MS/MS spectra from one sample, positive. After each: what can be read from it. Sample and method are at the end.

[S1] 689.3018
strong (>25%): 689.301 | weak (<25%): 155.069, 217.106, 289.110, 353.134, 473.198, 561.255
Ion C30H50NaO16+, likely [M+Na]+ of C30H50O16; structure open. Likely class: Carboxylic acids and derivatives. This ion alone may not settle the call. (p = 0.90). Retention 5.6 min.

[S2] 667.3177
strong (>25%): 155.070, 173.081 [C8H13O4+], 217.107 [C10H17O5+], 433.206 [C20H33O10+] | weak (<25%): 111.045 [C6H7O2+], 129.055, 156.074, 174.083, 199.095 [C10H15O4+], 218.109, 261.132 [C12H21O6+], 327.143, 345.153 [C16H25O8+], 389.180 [C18H29O9+], 390.184, 434.209, 435.210, 477.231, 561.249, 605.278 [C28H45O14+ loss of C2H6O2], 649.304 [C30H49O15+ loss of H2O], 650.306
Ion C30H51O16+, likely [M+H]+ of C30H50O16; structure open. Likely class: Carboxylic acids and derivatives. (p = 0.97). Retention 5.6 min.

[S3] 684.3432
strong (>25%): 155.069, 173.080 [C8H13O4+], 217.106 [C10H17O5+], 289.111 [C9H21O10+], 353.134, 389.178 [C18H29O9+], 433.205 [C20H33O10+], 434.208, 649.306 [C30H49O15+ loss of H2O + NH3] | weak (<25%): 111.043 [C6H7O2+], 181.059, 218.109, 245.084, 251.080, 261.132 [C12H21O6+], 322.116 [C12H20NO9+], 361.114 [C15H21O10+], 390.185, 477.232 [C22H37O11+], 489.161, 605.280 [C28H45O14+ loss of C2H9NO2], 650.309
Ion C30H54NO16+, likely [M+NH4]+ of C30H50O16; structure open. Likely class: Carboxylic acids and derivatives. (p = 0.94). Retention 5.7 min.
Chance of each structure for C30H50O16 [M+NH4]+: 0.07 O=C(CCCCC(=O)OCCOCCOC(=O)CCCCC(=O)OCCOCCOC(=O)CCCCC(=O)OCCO)OCCO (in silico) | 0.06 O=C(O)CCCCC(=O)OCCOCCOC(=O)CCCCC(=O)OCCOCCOC(=O)CCCCC(=O)OCCOCCO (in silico) | 0.87 other

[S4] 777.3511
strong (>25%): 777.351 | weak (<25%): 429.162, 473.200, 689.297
The ion is C34H58NaO18+. This ion alone may not settle the call. (p = 0.93). Retention 5.8 min.

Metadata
Study organism: Homo sapiens
Acquired on: maXis
Run details: material: child mattress dust; health: no asthma
Project: Mattress Dust
